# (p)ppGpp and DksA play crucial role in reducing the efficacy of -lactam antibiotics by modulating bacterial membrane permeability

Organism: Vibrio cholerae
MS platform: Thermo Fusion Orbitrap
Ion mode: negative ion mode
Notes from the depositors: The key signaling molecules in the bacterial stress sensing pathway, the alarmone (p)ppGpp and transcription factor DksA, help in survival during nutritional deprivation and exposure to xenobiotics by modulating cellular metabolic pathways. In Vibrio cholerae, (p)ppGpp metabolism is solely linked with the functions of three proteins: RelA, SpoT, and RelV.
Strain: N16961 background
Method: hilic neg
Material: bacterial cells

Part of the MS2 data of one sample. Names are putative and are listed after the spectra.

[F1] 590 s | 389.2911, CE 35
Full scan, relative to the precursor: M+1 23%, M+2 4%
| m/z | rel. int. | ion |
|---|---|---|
| 272.2265 | 4 |  |
| 192.9586 | 5 |  |
| 127.0346 | 4 |  |
| 91.0893 | 4 |  |
| 59.0135 | 100 | C2H3O2- |
[F2] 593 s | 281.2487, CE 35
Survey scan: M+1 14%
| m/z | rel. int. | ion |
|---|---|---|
| 281.2486 | 100 | C18H33O2- (precursor) |
| 185.9710 | 17 |  |
| 137.0969 | 17 | C9H13O- |
| 111.9288 | 16 |  |
| 72.0757 | 17 |  |
| 59.0135 | 39 | C2H3O2- |
[F3] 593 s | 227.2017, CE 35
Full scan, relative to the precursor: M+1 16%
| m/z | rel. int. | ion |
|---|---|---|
| 227.2013 | 50 | C14H27O2- (precursor) |
| 174.8815 | 5 |  |
| 166.9833 | 22 |  |
| 148.9726 | 9 |  |
| 124.9101 | 5 |  |
| 117.8769 | 5 |  |
| 84.0010 | 5 |  |
| 59.0135 | 100 | C2H3O2- |
[F4] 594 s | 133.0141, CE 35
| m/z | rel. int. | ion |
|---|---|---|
| 133.0135 | 20 | C4H5O5- (precursor) |
| 115.0031 | 54 | C4H3O4- |
| 81.8821 | 19 |  |
| 71.0133 | 57 | C3H3O2- |
| 59.0135 | 100 | C2H3O2- |
| 56.9239 | 18 |  |
[F5] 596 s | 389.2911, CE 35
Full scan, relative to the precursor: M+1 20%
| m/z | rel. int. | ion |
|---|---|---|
| 296.8026 | 3 |  |
| 192.9580 | 6 |  |
| 134.8562 | 3 |  |
| 64.9555 | 3 |  |
| 59.0135 | 100 | C2H3O2- |
[F6] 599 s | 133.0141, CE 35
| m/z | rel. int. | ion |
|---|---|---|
| 133.0137 | 15 | C4H5O5- (precursor) |
| 115.0031 | 36 | C4H3O4- |
| 113.1327 | 13 |  |
| 72.9925 | 20 | C2HO3- |
| 71.0135 | 28 | C3H3O2- |
| 59.0135 | 100 | C2H3O2- |
[F7] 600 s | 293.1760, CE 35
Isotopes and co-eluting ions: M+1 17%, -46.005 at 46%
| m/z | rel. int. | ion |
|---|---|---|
| 276.2022 | 18 |  |
| 236.1048 | 60 | C13H16O4-• |
| 221.1543 | 100 | C14H21O2- |
| 220.1467 | 43 | C14H20O2-• |
| 155.0452 | 14 |  |
| 96.9691 | 46 |  |
| 94.9166 | 20 |  |
| 54.0763 | 14 |  |
[F8] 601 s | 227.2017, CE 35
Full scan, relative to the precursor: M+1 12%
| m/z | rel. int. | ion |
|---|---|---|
| 227.2011 | 50 | C14H27O2- (precursor) |
| 166.9832 | 23 |  |
| 148.9727 | 12 |  |
| 84.9583 | 5 |  |
| 59.0135 | 100 | C2H3O2- |
[F9] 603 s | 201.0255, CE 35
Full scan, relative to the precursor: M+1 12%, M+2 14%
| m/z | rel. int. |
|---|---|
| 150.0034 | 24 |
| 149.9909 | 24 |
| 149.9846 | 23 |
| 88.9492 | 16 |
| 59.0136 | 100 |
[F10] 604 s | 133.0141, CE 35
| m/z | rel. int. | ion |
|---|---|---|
| 133.0137 | 14 | C4H5O5- (precursor) |
| 115.0032 | 35 | C4H3O4- |
| 78.1134 | 14 |  |
| 71.0134 | 42 | C3H3O2- |
| 65.9761 | 15 |  |
| 59.0135 | 100 | C2H3O2- |
[F11] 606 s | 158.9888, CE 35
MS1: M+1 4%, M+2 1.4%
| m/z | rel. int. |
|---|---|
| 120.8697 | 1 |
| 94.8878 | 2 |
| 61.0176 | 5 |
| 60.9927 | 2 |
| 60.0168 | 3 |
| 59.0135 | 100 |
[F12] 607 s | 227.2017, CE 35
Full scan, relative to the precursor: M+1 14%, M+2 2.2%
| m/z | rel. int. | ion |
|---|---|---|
| 227.2014 | 44 | C14H27O2- (precursor) |
| 166.9831 | 24 |  |
| 154.0725 | 5 |  |
| 148.9726 | 7 |  |
| 136.8530 | 5 |  |
| 132.1424 | 5 |  |
| 108.1010 | 5 |  |
| 59.0135 | 100 | C2H3O2- |
| 52.9143 | 5 |  |

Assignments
F1 (389.2911): The ion is C21H41O6-.
F2 (281.2487): The ion is C18H33O2-. (p = 0.95)
F3 (227.2017): Ion C14H27O2-, likely [M-H]- of C14H28O2; structure open. Class: Fatty Acyls. (p = 0.93).
Candidates for C14H28O2 [M-H]-, with the chance of each: Dodecyl acetate, CCCCCCCCCCCCOC(C)=O, p=0.11 | Myristic acid, CCCCCCCCCCCCCC(=O)O, p=0.10 | none of these, p=0.79
F4 (133.0141): The ion is C4H5O5-.
F5 (389.2911): The ion is C21H41O6-.
F6 (133.0141): The ion is C4H5O5-.
F7 (293.1760): The ion is C17H25O4-.
F8 (227.2017): Ion C14H27O2-, likely [M-H]- of C14H28O2; structure open. Class: Fatty Acyls.
Candidates for C14H28O2 [M-H]-, with the chance of each: Dodecyl acetate, CCCCCCCCCCCCOC(C)=O, p=0.11 | Myristic acid, CCCCCCCCCCCCCC(=O)O, p=0.10 | none of these, p=0.79
F9 (201.0255): Unassigned.
F10 (133.0141): The ion is C4H5O5-.
F11 (158.9888): Not annotated.
F12 (227.2017): Ion C14H27O2-, likely [M-H]- of C14H28O2; structure open. Class: Fatty Acyls.
Candidates for C14H28O2 [M-H]-, with the chance of each: Dodecyl acetate, CCCCCCCCCCCCOC(C)=O, p=0.11 | Myristic acid, CCCCCCCCCCCCCC(=O)O, p=0.10 | none of these, p=0.79
